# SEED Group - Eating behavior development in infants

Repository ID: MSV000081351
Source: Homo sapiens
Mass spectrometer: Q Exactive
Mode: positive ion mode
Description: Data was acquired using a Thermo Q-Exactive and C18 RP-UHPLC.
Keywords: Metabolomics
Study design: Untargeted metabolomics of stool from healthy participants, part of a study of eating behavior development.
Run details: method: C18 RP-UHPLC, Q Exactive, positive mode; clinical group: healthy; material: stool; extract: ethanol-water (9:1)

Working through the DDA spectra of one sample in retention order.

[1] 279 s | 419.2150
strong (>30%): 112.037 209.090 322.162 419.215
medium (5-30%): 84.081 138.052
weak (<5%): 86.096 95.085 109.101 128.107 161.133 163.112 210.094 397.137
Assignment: Not annotated.

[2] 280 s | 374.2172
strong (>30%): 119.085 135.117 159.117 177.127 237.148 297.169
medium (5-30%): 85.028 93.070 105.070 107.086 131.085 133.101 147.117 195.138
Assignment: Ion C18H32NO7+, likely [M+NH4]+ of C18H28O7; structure open. Confidence 0.98.
Peaks: 85.028 C4H5O2+; 93.070 C7H9+; 105.070 C8H9+; 107.086 C8H11+; 119.085 C9H11+; 131.085 C10H11+; 135.117 C10H15+; 147.117 C11H15+; 159.117 C12H15+; 177.127 C12H17O+ (C6H15NO6 lost); 195.138 C12H19O2+ (C6H13NO5 lost); 237.148 C14H21O3+ (C4H11NO4 lost); 297.169 C16H25O5+ (C2H7NO2 lost)

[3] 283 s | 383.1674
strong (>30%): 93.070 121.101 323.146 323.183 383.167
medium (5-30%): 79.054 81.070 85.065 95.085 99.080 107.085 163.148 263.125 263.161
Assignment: Ion C17H28NaO8+, likely [M+Na]+ of C17H28O8; structure open. Class: Carboxylic acids and derivatives. Confidence 0.99.
Possible structures for C17H28O8 [M+Na]+ (probability): 4,6,8-triacetyloxynonan-2-yl acetate, CC(=O)OC(C)CC(CC(CC(C)OC(C)=O)OC(C)=O)OC(C)=O 6%; [(2R,3R,4R,5S)-3,4,5-triacetyloxynonan-2-yl] acetate, CCCCC(OC(C)=O)C(OC(C)=O)C(OC(C)=O)C(C)OC(C)=O 4%; not listed 90%
Peaks: 79.054 C6H7+; 81.070 C6H9+; 85.065 C5H9O+; 93.070 C7H9+; 95.085 C7H11+; 99.080 C6H11O+; 107.085 C8H11+; 121.101 C9H13+; 163.148 C12H19+; 263.125 C13H20NaO4+ (C4H8O4 lost); 263.161 C14H24NaO3+ (C3H4O5 lost); 323.146 C15H24NaO6+ (C2H4O2 lost); 383.167 precursor

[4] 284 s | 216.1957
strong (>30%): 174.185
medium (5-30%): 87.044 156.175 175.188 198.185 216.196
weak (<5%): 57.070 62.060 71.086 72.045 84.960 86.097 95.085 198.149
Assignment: Ion formula C12H26NO2+; adduct and structure open. Class: Carboxylic acids and derivatives. Confidence 1.00.
Peaks: 57.070 C4H9+ (C8H17NO2 lost); 62.060 C2H8NO+ (C10H18O lost); 87.044 C4H7O2+ (C8H19N lost); 156.175 C10H22N+ (C2H4O2 lost); 174.185 C10H24NO+ (C2H2O lost); 198.185 C12H24NO+ (H2O lost); 216.196 precursor

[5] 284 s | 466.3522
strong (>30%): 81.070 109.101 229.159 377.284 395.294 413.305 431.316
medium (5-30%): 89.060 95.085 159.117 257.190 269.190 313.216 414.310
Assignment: Ion C27H48NO5+, likely [M+NH4]+ of C27H44O5; structure open. Class: Steroids and steroid derivatives. Confidence 0.98.
Possible structures for C27H44O5 [M+NH4]+ (probability): 2-Deoxyecdysone, CC(C(O)CCC(C)(C)O)C1CCC2(O)C3=CC(=O)C4CC(O)CCC4(C)C3CCC12C 16%; CC(C)CC1(O)CC(C)C2C1C(=O)C1C3C(O)C(O)C4CC(O)CCC4(C)C3CCC12C 9%; 22-Deoxyecdysone, CC(CCCC(C)(C)O)C1CCC2(O)C3=CC(=O)C4CC(O)C(O)CC4(C)C3CCC12C 5%; not listed 70%
Peaks: 81.070 C6H9+; 95.085 C7H11+; 109.101 C8H13+; 159.117 C12H15+; 229.159 C16H21O+; 377.284 C27H37O+ (H11NO4 lost); 395.294 C27H39O2+ (H9NO3 lost); 413.305 C27H41O3+ (2 H2O + NH3 lost); 431.316 C27H43O4+ (H2O + NH3 lost)

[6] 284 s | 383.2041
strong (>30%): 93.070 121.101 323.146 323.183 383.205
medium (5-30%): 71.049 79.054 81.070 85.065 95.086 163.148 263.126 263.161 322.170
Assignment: Ion C18H32NaO7+, likely [M+Na]+ of C18H32O7; structure open. Confidence 0.97.
Peaks: 71.049 C4H7O+; 79.054 C6H7+; 81.070 C6H9+; 85.065 C5H9O+; 93.070 C7H9+; 95.086 C7H11+; 121.101 C9H13+; 163.148 C12H19+; 263.126 C13H20NaO4+ (C5H12O3 lost); 263.161 C14H24NaO3+ (C4H8O4 lost); 323.146 C15H24NaO6+ (C3H8O lost); 323.183 C16H28NaO5+ (C2H4O2 lost); 383.205 precursor

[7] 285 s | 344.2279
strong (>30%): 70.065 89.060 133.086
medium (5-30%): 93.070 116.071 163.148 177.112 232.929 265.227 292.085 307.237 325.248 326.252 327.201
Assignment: Ion formula C14H34NO8+; adduct and structure open. Class: Organooxygen compounds. Confidence 1.00.
Peaks: 89.060 C4H9O2+; 93.070 C7H9+; 163.148 C12H19+ (C2H15NO8 lost); 177.112 C8H17O4+ (C6H17NO4 lost); 327.201 C14H31O8+ (NH3 lost)

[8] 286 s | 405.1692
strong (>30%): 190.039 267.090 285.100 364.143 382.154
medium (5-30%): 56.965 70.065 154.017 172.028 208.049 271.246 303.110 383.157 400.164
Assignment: Not annotated.

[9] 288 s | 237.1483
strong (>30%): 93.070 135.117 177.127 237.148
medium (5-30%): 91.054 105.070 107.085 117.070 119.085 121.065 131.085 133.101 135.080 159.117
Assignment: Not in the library, but it fragments like Jasmonic acid (CCC=CCC1C(=O)CCC1CC(=O)O) offset by +26.0157 = +C2H2. So [M+H]+ of C14H20O3. Likely change: C2H2 more (two carbons and a double bond). Treat the relationship as a lead only.
Peaks: 91.054 C7H7+ (C7H14O3 lost); 93.070 C7H9+ (C7H12O3 lost); 105.070 C8H9+ (C6H12O3 lost); 107.085 C8H11+ (C6H10O3 lost); 117.070 C9H9+ (C5H12O3 lost); 119.085 C9H11+ (C5H10O3 lost); 121.065 C8H9O+ (C6H12O2 lost); 131.085 C10H11+ (C4H10O3 lost); 135.080 C9H11O+ (C5H10O2 lost); 135.117 C10H15+ (C4H6O3 lost); 159.117 C12H15+ (C2H6O3 lost); 177.127 C12H17O+ (C2H4O2 lost); 237.148 precursor

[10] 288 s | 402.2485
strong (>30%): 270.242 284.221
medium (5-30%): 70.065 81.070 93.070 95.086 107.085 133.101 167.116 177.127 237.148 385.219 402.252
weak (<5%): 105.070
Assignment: Tentative composition C20H36NO7+. Confidence 0.56.
Peaks: 81.070 C6H9+; 93.070 C7H9+; 95.086 C7H11+; 105.070 C8H9+; 107.085 C8H11+; 177.127 C12H17O+; 237.148 C14H21O3+ (C6H15NO4 lost); 270.242 C16H32NO2+ (C4H4O5 lost); 284.221 C16H30NO3+ (C4H6O4 lost); 402.252 precursor

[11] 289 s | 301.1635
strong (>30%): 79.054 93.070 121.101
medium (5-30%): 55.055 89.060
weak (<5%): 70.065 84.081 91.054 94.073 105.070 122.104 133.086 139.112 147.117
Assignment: Ion C15H25O6+, likely [M+H]+ of C15H24O6; structure open. Confidence 0.90.
Peaks: 55.055 C4H7+; 79.054 C6H7+; 89.060 C4H9O2+; 93.070 C7H9+; 121.101 C9H13+ (C6H12O6 lost)

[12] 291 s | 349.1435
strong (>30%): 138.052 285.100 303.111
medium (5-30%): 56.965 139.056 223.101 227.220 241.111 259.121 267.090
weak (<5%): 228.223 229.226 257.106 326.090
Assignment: Not annotated.

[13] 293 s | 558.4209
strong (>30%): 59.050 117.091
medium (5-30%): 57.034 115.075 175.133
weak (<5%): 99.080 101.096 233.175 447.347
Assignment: PPG (9), CC(O)COC(C)COC(C)COC(C)COC(C)COC(C)COC(C)COC(C)COC(C)CO; C27H56O10, [M+NH4]+. No standard was run. Class: Organooxygen compounds. Confidence 0.97.
Possible structures for C27H56O10 [M+NH4]+ (probability): PPG (9), CC(O)COC(C)COC(C)COC(C)COC(C)COC(C)COC(C)COC(C)COC(C)CO 97%; not listed 3%
Peaks: 57.034 C3H5O+; 59.050 C3H7O+; 115.075 C6H11O2+; 117.091 C6H13O2+; 175.133 C9H19O3+; 233.175 C12H25O4+

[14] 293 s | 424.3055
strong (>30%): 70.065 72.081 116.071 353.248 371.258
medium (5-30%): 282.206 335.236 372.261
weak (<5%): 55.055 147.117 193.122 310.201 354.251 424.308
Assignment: Ion formula C24H42NO5+; adduct and structure open. Confidence 1.00.
Peaks: 147.117 C11H15+; 282.206 C16H28NO3+ (C8H14O2 lost); 335.236 C24H31O+ (H11NO4 lost); 353.248 C24H33O2+ (H9NO3 lost); 371.258 C24H35O3+ (2 H2O + NH3 lost); 424.308 precursor

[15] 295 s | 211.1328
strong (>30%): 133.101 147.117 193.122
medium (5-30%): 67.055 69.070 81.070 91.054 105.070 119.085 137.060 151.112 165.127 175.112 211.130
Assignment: Ion formula C12H19O3+; adduct and structure open. Confidence 1.00.
Peaks: 67.055 C5H7+ (C7H12O3 lost); 69.070 C5H9+ (C7H10O3 lost); 81.070 C6H9+ (C6H10O3 lost); 91.054 C7H7+ (C5H12O3 lost); 105.070 C8H9+ (C4H10O3 lost); 119.085 C9H11+ (C3H8O3 lost); 137.060 C8H9O2+ (C4H10O lost); 147.117 C11H15+ (CH2O2 + H2O lost); 151.112 C10H15O+ (C2H4O2 lost); 165.127 C11H17O+ (CH2O2 lost); 175.112 C12H15O+ (2 H2O lost); 193.122 C12H17O2+ (H2O lost)

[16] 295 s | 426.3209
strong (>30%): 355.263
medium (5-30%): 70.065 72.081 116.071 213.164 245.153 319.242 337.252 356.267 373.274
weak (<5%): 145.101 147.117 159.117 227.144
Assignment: Ion formula C24H44NO5+; adduct and structure open. Confidence 1.00.
Peaks: 159.117 C12H15+; 213.164 C16H21+; 337.252 C24H33O+ (H11NO4 lost); 355.263 C24H35O2+ (H9NO3 lost); 373.274 C24H37O3+ (2 H2O + NH3 lost)

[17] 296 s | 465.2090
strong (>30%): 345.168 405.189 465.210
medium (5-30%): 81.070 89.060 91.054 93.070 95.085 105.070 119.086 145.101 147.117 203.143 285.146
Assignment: Ion C22H34NaO9+, likely [M+Na]+ of C22H34O9; structure open. Confidence 0.97.
Peaks: 81.070 C6H9+; 89.060 C4H9O2+; 91.054 C7H7+; 93.070 C7H9+; 95.085 C7H11+; 105.070 C8H9+; 119.086 C9H11+; 145.101 C11H13+; 147.117 C11H15+; 203.143 C14H19O+; 285.146 C16H22NaO3+ (C6H12O6 lost); 345.168 C18H26NaO5+ (C4H8O4 lost); 405.189 C20H30NaO7+ (C2H4O2 lost); 465.210 precursor

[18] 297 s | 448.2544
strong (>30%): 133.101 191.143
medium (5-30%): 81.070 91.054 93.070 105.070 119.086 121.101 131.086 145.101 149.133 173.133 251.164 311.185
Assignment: Level 3: related to the [M+NH4]+ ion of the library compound, CC(=O)CCC1=C(C)C(OC2OC(CO)C(O)C(O)C2O)C(O)CC1(C)C, with +C2H2O (+42.0106 Da). That gives C21H34O9 ([M+NH4]+). The formula is firmer than the structure.
Peaks: 81.070 C6H9+; 91.054 C7H7+; 93.070 C7H9+; 105.070 C8H9+; 119.086 C9H11+; 121.101 C9H13+; 131.086 C10H11+; 145.101 C11H13+; 149.133 C11H17+; 173.133 C13H17+; 191.143 C13H19O+; 251.164 C15H23O3+ (C6H15NO6 lost)

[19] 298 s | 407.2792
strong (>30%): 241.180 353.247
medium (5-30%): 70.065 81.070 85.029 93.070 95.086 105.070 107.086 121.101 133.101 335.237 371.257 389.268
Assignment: Precursor ion composition C24H39O5+; no structure assigned.
Peaks: 81.070 C6H9+; 85.029 C4H5O2+; 93.070 C7H9+; 95.086 C7H11+; 105.070 C8H9+; 107.086 C8H11+; 121.101 C9H13+; 241.180 C14H25O3+ (C10H14O2 lost); 335.237 C24H31O+ (H8O4 lost); 353.247 C24H33O2+ (3 H2O lost); 371.257 C24H35O3+ (2 H2O lost); 389.268 C24H37O4+ (H2O lost)

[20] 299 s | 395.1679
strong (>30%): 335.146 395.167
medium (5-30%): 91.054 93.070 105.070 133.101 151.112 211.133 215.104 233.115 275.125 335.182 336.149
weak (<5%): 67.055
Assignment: Ion C18H28NaO8+, likely [M+Na]+ of C18H28O8; structure open. Class: Carboxylic acids and derivatives. Confidence 0.98.
Peaks: 67.055 C5H7+; 91.054 C7H7+; 93.070 C7H9+; 105.070 C8H9+; 151.112 C10H15O+; 211.133 C12H19O3+ (C6H9NaO5 lost); 215.104 C12H16NaO2+ (C6H12O6 lost); 233.115 C12H18NaO3+ (C6H10O5 lost); 275.125 C14H20NaO4+ (C4H8O4 lost); 335.146 C16H24NaO6+ (C2H4O2 lost); 395.167 precursor

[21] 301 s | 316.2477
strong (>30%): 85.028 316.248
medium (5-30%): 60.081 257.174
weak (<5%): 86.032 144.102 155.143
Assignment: Lipid CAR 10:0 (C17H33NO4, [M+H]+), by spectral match. The spectrum gives chain length, not branching or attachment site.
Peaks: 60.081 C3H10N+; 85.028 C4H5O2+; 144.102 C7H14NO2+ (C10H20O2 lost); 155.143 C10H19O+ (C7H15NO3 lost); 257.174 C14H25O4+ (C3H9N lost); 316.248 precursor

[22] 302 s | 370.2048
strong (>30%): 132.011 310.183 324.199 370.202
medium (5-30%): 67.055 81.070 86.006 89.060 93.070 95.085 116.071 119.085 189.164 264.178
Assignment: No confident match or formula.

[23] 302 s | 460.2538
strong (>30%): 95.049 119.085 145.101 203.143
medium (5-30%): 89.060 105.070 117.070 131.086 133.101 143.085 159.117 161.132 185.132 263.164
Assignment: Ion C22H38NO9+, likely [M+NH4]+ of C22H34O9; structure open. Confidence 0.96.
Peaks: 89.060 C4H9O2+; 95.049 C6H7O+; 105.070 C8H9+; 117.070 C9H9+; 119.085 C9H11+; 131.086 C10H11+; 143.085 C11H11+; 145.101 C11H13+; 159.117 C12H15+; 161.132 C12H17+; 185.132 C14H17+; 203.143 C14H19O+; 263.164 C16H23O3+ (C6H15NO6 lost)

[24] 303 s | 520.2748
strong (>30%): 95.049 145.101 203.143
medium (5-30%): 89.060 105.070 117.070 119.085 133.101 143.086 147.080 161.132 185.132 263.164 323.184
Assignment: Ion C24H42NO11+, likely [M+NH4]+ of C24H38O11; structure open. Confidence 0.93.
Peaks: 89.060 C4H9O2+; 95.049 C6H7O+; 105.070 C8H9+; 117.070 C9H9+; 119.085 C9H11+; 143.086 C11H11+; 145.101 C11H13+; 147.080 C10H11O+; 161.132 C12H17+; 185.132 C14H17+; 203.143 C14H19O+; 263.164 C16H23O3+; 323.184 C18H27O5+ (C6H15NO6 lost)

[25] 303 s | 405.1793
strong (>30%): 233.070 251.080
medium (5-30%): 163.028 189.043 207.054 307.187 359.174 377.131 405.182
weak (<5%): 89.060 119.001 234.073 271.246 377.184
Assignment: No confident match or formula.

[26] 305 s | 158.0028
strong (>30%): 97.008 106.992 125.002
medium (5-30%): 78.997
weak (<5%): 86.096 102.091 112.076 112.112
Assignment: Not annotated.

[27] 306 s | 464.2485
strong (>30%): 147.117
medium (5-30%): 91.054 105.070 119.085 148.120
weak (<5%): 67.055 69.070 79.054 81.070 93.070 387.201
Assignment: Ion C21H38NO10+, likely [M+NH4]+ of C21H34O10; structure open. Confidence 0.95.
Peaks: 67.055 C5H7+; 81.070 C6H9+; 91.054 C7H7+; 105.070 C8H9+; 119.085 C9H11+; 147.117 C11H15+

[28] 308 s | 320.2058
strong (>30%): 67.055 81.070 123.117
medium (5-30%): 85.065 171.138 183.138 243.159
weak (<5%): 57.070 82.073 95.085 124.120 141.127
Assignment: Ion C15H30NO6+, likely [M+NH4]+ of C15H26O6; structure open. Confidence 1.00.
Possible structures for C15H26O6 [M+NH4]+ (probability): 2,2-bis(acetyloxymethyl)heptyl acetate, CCCCCC(COC(C)=O)(COC(C)=O)COC(C)=O 32%; (6,7-diacetyloxy-5-ethylheptyl) acetate, CCC(CCCCOC(C)=O)C(COC(C)=O)OC(C)=O 4%; CCCCCCC(OC(C)=O)C(COC(C)=O)OC(C)=O (in silico) 4%; not listed 60%
Peaks: 67.055 C5H7+; 81.070 C6H9+; 85.065 C5H9O+; 123.117 C9H15+ (C6H15NO6 lost); 141.127 C9H17O+ (C6H13NO5 lost); 171.138 C10H19O2+ (C5H11NO4 lost); 183.138 C11H19O2+ (C4H11NO4 lost); 243.159 C13H23O4+ (C2H7NO2 lost)

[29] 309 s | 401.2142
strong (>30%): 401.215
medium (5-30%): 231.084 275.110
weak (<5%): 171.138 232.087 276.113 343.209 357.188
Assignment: Ion C18H34NaO8+, likely [M+Na]+ of C18H34O8; structure open. Class: Carboxylic acids and derivatives. Confidence 0.99.
Possible structures for C18H34O8 [M+Na]+ (probability): CCCCCCCC(=O)OCCOCCOCCOCCOCC(=O)O 48%; CCCCC(CC)C(=O)OCCOCCOCCOCCOCC(=O)O 25%; not listed 27%
Peaks: 171.138 C10H19O2+; 231.084 C8H16NaO6+ (C10H18O2 lost); 275.110 C10H20NaO7+ (C8H14O lost); 343.209 C16H32NaO6+ (C2H2O2 lost); 357.188 C16H30NaO7+ (C2H4O lost); 401.215 precursor

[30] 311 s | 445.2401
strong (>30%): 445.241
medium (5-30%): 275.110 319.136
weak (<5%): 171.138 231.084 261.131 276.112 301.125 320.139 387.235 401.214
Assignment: Ion C20H38NaO9+, likely [M+Na]+ of C20H38O9; structure open. Confidence 0.99.
Possible structures for C20H38O9 [M+Na]+ (probability): CCCCCCCC(=O)OCCOCCOCCOCCOCCOCC(=O)O 49%; CCCCC(CC)C(=O)OCCOCCOCCOCCOCCOCC(=O)O 22%; not listed 29%
Peaks: 171.138 C10H19O2+; 231.084 C8H16NaO6+; 261.131 C10H22NaO6+ (C10H16O3 lost); 275.110 C10H20NaO7+ (C10H18O2 lost); 301.125 C12H22NaO7+ (C8H16O2 lost); 319.136 C12H24NaO8+ (C8H14O lost); 387.235 C18H36NaO7+ (C2H2O2 lost); 401.214 C18H34NaO8+ (C2H4O lost); 445.241 precursor
